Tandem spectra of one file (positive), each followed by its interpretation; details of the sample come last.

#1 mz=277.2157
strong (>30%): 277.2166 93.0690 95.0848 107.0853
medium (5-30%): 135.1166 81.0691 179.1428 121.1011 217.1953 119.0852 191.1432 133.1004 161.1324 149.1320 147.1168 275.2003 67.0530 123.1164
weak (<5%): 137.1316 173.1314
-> Ion formula C18H29O2+; adduct and structure open. Class: Fatty Acyls. Elutes at 781 s.
Peak assignments: 81.0691 C6H9+; 93.0690 C7H9+; 95.0848 C7H11+; 107.0853 C8H11+; 119.0852 C9H11+; 123.1164 C9H15+; 137.1316 C10H17+; 149.1320 C11H17+; 161.1324 C12H17+; 179.1428 C12H19O+ loss of C6H10O; 191.1432 C13H19O+ loss of C5H10O; 217.1953 C16H25+ loss of C2H4O2; 277.2166 precursor

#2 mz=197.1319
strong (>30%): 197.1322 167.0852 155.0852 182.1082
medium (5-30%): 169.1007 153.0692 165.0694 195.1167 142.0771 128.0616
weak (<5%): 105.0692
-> Ion formula C15H17+; adduct and structure open. Elutes at 762 s.
Peak assignments: 105.0692 C8H9+ loss of C7H8; 128.0616 C10H8+•; 142.0771 C11H10+•; 153.0692 C12H9+ loss of C3H8; 155.0852 C12H11+ loss of C3H6; 167.0852 C13H11+ loss of C2H6; 182.1082 C14H14+•

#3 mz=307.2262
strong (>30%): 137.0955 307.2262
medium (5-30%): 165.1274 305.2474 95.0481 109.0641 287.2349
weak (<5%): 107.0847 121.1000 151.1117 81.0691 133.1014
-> Ion formula C19H31O3+; adduct and structure open. Elutes at 744 s.
Peak assignments: 95.0481 C6H7O+; 107.0847 C8H11+; 109.0641 C7H9O+; 137.0955 C9H13O+; 165.1274 C11H17O+; 307.2262 precursor
Possible structures for C19H30O3 [M+H]+ (probability): CCCc1cc(C)c(C=CCCCCCCCCC(=O)O)o1 (in silico), p=14%; methyl (E)-9-[(1E,3Z,6Z)-nona-1,3,6-trienoxy]non-8-enoate, CCC=CCC=CC=COC=CCCCCCCC(=O)OC, p=5%; something else, p=81%

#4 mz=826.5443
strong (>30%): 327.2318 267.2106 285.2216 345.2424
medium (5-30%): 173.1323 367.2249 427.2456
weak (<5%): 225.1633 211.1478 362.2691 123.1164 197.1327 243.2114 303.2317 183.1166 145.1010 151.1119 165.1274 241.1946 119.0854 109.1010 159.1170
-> Unknown. Elutes at 819 s.

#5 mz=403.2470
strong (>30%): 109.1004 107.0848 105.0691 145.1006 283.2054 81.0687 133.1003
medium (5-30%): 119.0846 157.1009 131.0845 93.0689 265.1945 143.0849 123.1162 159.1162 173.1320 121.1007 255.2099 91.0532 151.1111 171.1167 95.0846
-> Ion C24H35O5+, likely [M+H]+ of C24H34O5; structure open. Elutes at 748 s.
Peak assignments: 81.0687 C6H9+; 91.0532 C7H7+; 93.0689 C7H9+; 95.0846 C7H11+; 105.0691 C8H9+; 107.0848 C8H11+; 109.1004 C8H13+; 119.0846 C9H11+; 123.1162 C9H15+; 143.0849 C11H11+; 151.1111 C10H15O+; 255.2099 C19H27+; 265.1945 C20H25+; 283.2054 C20H27O+

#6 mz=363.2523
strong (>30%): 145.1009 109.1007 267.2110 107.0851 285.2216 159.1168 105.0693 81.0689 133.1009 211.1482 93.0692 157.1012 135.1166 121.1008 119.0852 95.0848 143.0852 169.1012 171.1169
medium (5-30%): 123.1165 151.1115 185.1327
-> Ion formula C22H35O4+; adduct and structure open. Elutes at 790 s.
Peak assignments: 81.0689 C6H9+; 93.0692 C7H9+; 95.0848 C7H11+; 105.0693 C8H9+; 107.0851 C8H11+; 109.1007 C8H13+; 119.0852 C9H11+; 123.1165 C9H15+; 143.0852 C11H11+; 151.1115 C10H15O+; 267.2110 C20H27+ loss of C2H8O4; 285.2216 C20H29O+ loss of C2H6O3

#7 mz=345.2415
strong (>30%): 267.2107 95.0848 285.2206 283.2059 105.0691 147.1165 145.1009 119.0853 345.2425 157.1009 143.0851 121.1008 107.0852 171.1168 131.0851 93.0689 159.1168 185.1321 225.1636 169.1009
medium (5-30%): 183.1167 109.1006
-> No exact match. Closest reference: [12-hydroxy-6-(hydroxymethyl)-10-methyl-2-(4-methylpent-3-enyl)dodeca-2,6,10-trienyl] acetate, CC(=O)OCC(=CCCC(=CCCC(C)=CCO)CO)CCC=C(C)C ([M+H-H2O]+ 347.2581), shifted by -2.0157 (-H2). Ion formula C22H33O3+. Treat the relationship as a lead only. Elutes at 802 s.
Peak assignments: 93.0689 C7H9+; 95.0848 C7H11+; 105.0691 C8H9+; 107.0852 C8H11+; 109.1006 C8H13+; 119.0853 C9H11+; 143.0851 C11H11+; 225.1636 C17H21+; 267.2107 C20H27+ loss of C2H6O3; 285.2206 C20H29O+ loss of C2H4O2; 345.2425 precursor

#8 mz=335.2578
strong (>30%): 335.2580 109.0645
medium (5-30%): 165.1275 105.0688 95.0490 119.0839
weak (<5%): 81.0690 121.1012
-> Ion formula C21H35O3+; adduct and structure open. Elutes at 831 s.
Peak assignments: 81.0690 C6H9+; 95.0490 C6H7O+; 105.0688 C8H9+; 109.0645 C7H9O+; 165.1275 C11H17O+; 335.2580 precursor

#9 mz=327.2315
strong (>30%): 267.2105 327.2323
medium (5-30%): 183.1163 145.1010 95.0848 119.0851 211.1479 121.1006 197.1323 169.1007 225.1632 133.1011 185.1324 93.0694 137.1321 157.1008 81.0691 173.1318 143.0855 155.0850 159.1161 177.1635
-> Ion formula C22H31O2+; adduct and structure open. Elutes at 772 s.
Peak assignments: 81.0691 C6H9+; 93.0694 C7H9+; 95.0848 C7H11+; 119.0851 C9H11+; 137.1321 C10H17+; 143.0855 C11H11+; 155.0850 C12H11+; 177.1635 C13H21+; 225.1632 C17H21+; 267.2105 C20H27+ loss of C2H4O2; 327.2323 precursor

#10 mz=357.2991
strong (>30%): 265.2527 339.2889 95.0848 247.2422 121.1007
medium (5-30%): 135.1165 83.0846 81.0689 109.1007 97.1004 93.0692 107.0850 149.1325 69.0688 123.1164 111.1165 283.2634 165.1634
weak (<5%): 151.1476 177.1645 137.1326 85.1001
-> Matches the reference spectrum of MG 18:1: C21H40O4, ion [M+H]+. Compound class: monoacylglycerol. Elutes at 832 s.
Peak assignments: 81.0689 C6H9+; 83.0846 C6H11+; 85.1001 C6H13+; 93.0692 C7H9+; 95.0848 C7H11+; 97.1004 C7H13+; 107.0850 C8H11+; 109.1007 C8H13+; 111.1165 C8H15+; 123.1164 C9H15+; 137.1326 C10H17+; 149.1325 C11H17+; 151.1476 C11H19+; 165.1634 C12H21+; 247.2422 C18H31+; 265.2527 C18H33O+ loss of C3H8O3; 283.2634 C18H35O2+ loss of C3H6O2; 339.2889 C21H39O3+ loss of H2O

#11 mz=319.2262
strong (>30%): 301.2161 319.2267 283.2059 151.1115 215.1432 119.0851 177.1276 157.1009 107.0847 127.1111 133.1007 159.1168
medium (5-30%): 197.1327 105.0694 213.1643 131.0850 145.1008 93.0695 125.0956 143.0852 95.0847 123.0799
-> Level 3: related to the [M+H]+ ion of pregnenolone, CC(=O)C1CCC2C3CC=C4CC(O)CCC4(C)C3CCC12C, with +O -CH2 (+1.9793 Da). So [M+H]+ of C20H30O3. The scaffold is a hypothesis. Elutes at 803 s.
Peak assignments: 93.0695 C7H9+; 95.0847 C7H11+; 105.0694 C8H9+; 107.0847 C8H11+; 119.0851 C9H11+; 123.0799 C8H11O+; 143.0852 C11H11+; 151.1115 C10H15O+; 177.1276 C12H17O+; 215.1432 C15H19O+; 283.2059 C20H27O+ loss of 2 H2O; 301.2161 C20H29O2+ loss of H2O; 319.2267 precursor

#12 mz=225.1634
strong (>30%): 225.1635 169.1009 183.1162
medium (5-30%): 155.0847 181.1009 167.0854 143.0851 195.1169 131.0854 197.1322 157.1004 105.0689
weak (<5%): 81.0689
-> Ion formula C17H21+; adduct and structure open. Elutes at 758 s.
Peak assignments: 81.0689 C6H9+; 105.0689 C8H9+; 143.0851 C11H11+ loss of C6H10; 155.0847 C12H11+ loss of C5H10; 167.0854 C13H11+ loss of C4H10; 181.1009 C14H13+ loss of C3H8; 195.1169 C15H15+ loss of C2H6; 225.1635 precursor

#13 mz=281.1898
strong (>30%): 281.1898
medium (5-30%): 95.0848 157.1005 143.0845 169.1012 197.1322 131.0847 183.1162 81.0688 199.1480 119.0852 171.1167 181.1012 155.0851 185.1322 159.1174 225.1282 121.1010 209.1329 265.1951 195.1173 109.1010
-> Ion formula C20H25O+; adduct and structure open. Elutes at 756 s.
Peak assignments: 81.0688 C6H9+; 95.0848 C7H11+; 109.1010 C8H13+; 119.0852 C9H11+; 143.0845 C11H11+; 155.0851 C12H11+; 181.1012 C14H13+; 199.1480 C15H19+ loss of C5H6O; 281.1898 precursor

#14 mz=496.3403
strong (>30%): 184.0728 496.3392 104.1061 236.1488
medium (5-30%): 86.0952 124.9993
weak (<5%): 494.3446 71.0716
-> Lipid: LPC 16:0 (C24H50NO7P, [M+H]+). Elutes at 767 s.
Peak assignments: 86.0952 C5H12N+; 104.1061 C5H14NO+; 124.9993 C2H6O4P+; 184.0728 C5H15NO4P+; 496.3392 precursor

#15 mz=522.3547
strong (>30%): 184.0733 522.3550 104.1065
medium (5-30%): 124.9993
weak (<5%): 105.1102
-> Ion formula C26H53NO7P+; adduct and structure open. Class: Glycerophospholipids. Elutes at 785 s.
Peak assignments: 104.1065 C5H14NO+; 124.9993 C2H6O4P+; 184.0733 C5H15NO4P+; 522.3550 precursor

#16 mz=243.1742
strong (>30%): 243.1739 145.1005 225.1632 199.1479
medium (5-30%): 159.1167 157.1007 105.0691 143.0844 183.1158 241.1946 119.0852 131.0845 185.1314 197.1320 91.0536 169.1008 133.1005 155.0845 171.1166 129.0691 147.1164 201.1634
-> Ion formula C17H23O+; adduct and structure open. Elutes at 756 s.
Peak assignments: 91.0536 C7H7+; 105.0691 C8H9+; 119.0852 C9H11+; 129.0691 C10H9+; 143.0844 C11H11+; 155.0845 C12H11+ loss of C5H12O; 199.1479 C15H19+ loss of C2H4O; 201.1634 C15H21+ loss of C2H2O; 225.1632 C17H21+ loss of H2O; 243.1739 precursor

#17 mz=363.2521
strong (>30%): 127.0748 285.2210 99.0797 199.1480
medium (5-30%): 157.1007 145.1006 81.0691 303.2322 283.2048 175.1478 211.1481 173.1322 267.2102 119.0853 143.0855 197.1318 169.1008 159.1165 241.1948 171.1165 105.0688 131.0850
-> Ion formula C22H35O4+; adduct and structure open. Elutes at 749 s.
Peak assignments: 81.0691 C6H9+; 99.0797 C6H11O+; 105.0688 C8H9+; 119.0853 C9H11+; 127.0748 C7H11O2+; 143.0855 C11H11+; 175.1478 C13H19+; 199.1480 C15H19+; 241.1948 C18H25+; 267.2102 C20H27+ loss of C2H8O4; 283.2048 C20H27O+ loss of C2H8O3; 285.2210 C20H29O+ loss of C2H6O3; 303.2322 C20H31O2+ loss of C2H4O2

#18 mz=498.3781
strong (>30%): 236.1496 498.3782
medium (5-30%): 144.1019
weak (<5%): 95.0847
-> Ion formula C28H52NO6+; adduct and structure open. Class: Glycerolipids. Elutes at 823 s.
Peak assignments: 95.0847 C7H11+; 144.1019 C7H14NO2+; 236.1496 C10H22NO5+; 498.3782 precursor

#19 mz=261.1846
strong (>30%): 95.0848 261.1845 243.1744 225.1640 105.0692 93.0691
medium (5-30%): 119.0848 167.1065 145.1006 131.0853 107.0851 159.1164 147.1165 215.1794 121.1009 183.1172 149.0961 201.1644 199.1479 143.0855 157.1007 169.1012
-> Ion formula C17H25O2+; adduct and structure open. Elutes at 756 s.
Peak assignments: 93.0691 C7H9+; 95.0848 C7H11+; 105.0692 C8H9+; 107.0851 C8H11+; 119.0848 C9H11+; 143.0855 C11H11+; 149.0961 C10H13O+; 167.1065 C10H15O2+ loss of C7H10; 199.1479 C15H19+ loss of C2H6O2; 215.1794 C16H23+ loss of CH2O2; 225.1640 C17H21+ loss of 2 H2O; 243.1744 C17H23O+ loss of H2O; 261.1845 precursor

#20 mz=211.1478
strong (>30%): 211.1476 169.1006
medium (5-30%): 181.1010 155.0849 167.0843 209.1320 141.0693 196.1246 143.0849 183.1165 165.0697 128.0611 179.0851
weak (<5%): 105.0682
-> Ion formula C16H19+; adduct and structure open. Elutes at 759 s.
Peak assignments: 128.0611 C10H8+•; 141.0693 C11H9+ loss of C5H10; 143.0849 C11H11+ loss of C5H8; 155.0849 C12H11+ loss of C4H8; 167.0843 C13H11+ loss of C3H8; 181.1010 C14H13+ loss of C2H6; 196.1246 C15H16+•

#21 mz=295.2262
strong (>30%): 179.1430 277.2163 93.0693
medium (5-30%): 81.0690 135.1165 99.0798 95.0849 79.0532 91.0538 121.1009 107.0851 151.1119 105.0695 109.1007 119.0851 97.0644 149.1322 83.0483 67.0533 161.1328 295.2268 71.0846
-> Ion C18H31O3+, likely [M+H]+ of C18H30O3; structure open. Elutes at 782 s.
Peak assignments: 67.0533 C5H7+; 71.0846 C5H11+; 79.0532 C6H7+; 81.0690 C6H9+; 83.0483 C5H7O+; 91.0538 C7H7+; 93.0693 C7H9+; 95.0849 C7H11+; 97.0644 C6H9O+; 99.0798 C6H11O+; 105.0695 C8H9+; 107.0851 C8H11+; 109.1007 C8H13+; 119.0851 C9H11+; 149.1322 C11H17+; 151.1119 C10H15O+; 161.1328 C12H17+; 179.1430 C12H19O+; 277.2163 C18H29O2+ loss of H2O; 295.2268 precursor

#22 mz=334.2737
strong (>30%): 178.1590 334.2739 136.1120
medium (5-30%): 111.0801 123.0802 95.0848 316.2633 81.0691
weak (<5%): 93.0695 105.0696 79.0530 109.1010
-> Ion formula C21H36NO2+; adduct and structure open. Elutes at 785 s.
Peak assignments: 81.0691 C6H9+; 93.0695 C7H9+; 95.0848 C7H11+; 111.0801 C7H11O+; 123.0802 C8H11O+; 136.1120 C9H14N+; 178.1590 C12H20N+; 316.2633 C21H34NO+ loss of H2O; 334.2739 precursor

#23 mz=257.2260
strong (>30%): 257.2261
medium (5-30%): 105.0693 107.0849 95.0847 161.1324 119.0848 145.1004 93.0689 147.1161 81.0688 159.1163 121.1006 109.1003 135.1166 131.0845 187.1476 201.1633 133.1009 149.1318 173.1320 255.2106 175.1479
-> Ion formula C19H29+; adduct and structure open. Elutes at 745 s.
Peak assignments: 81.0688 C6H9+; 93.0689 C7H9+; 95.0847 C7H11+; 105.0693 C8H9+; 107.0849 C8H11+; 109.1003 C8H13+; 119.0848 C9H11+; 149.1318 C11H17+; 161.1324 C12H17+ loss of C7H12; 175.1479 C13H19+ loss of C6H10; 187.1476 C14H19+ loss of C5H10; 201.1633 C15H21+ loss of C4H8; 257.2261 precursor

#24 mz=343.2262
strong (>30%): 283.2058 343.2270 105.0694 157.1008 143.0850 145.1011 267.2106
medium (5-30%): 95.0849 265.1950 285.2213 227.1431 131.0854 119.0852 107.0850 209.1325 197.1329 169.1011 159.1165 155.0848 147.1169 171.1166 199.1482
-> Ion formula C22H31O3+; adduct and structure open. Elutes at 803 s.
Peak assignments: 95.0849 C7H11+; 105.0694 C8H9+; 107.0850 C8H11+; 119.0852 C9H11+; 143.0850 C11H11+; 155.0848 C12H11+; 199.1482 C15H19+; 209.1325 C16H17+; 227.1431 C16H19O+; 265.1950 C20H25+ loss of C2H6O3; 267.2106 C20H27+ loss of C2H4O3; 283.2058 C20H27O+ loss of C2H4O2; 285.2213 C20H29O+ loss of C2H2O2; 343.2270 precursor

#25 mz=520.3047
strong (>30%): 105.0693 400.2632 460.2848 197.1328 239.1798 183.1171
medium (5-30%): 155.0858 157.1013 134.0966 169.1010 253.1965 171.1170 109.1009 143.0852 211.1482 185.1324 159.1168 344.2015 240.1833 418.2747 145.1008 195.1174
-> Ion C32H42NO5+, likely [M+H]+ of C32H41NO5; structure open. Elutes at 800 s.
Peak assignments: 105.0693 C8H9+; 109.1009 C8H13+; 134.0966 C9H12N+; 143.0852 C11H11+; 155.0858 C12H11+; 239.1798 C18H23+; 400.2632 C28H34NO+; 418.2747 C28H36NO2+; 460.2848 C30H38NO3+ loss of C2H4O2

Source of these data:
Organism: Dictyota pulchella
Mass spectrometer: impact II
Preparation in this study: Organic extracts (MeOH; BuOH and EtOAc fractions of Dichothrix) analyzed by LC-MS/MS on a Bruker impact II.
Study: Sea Urchin Feeding studies
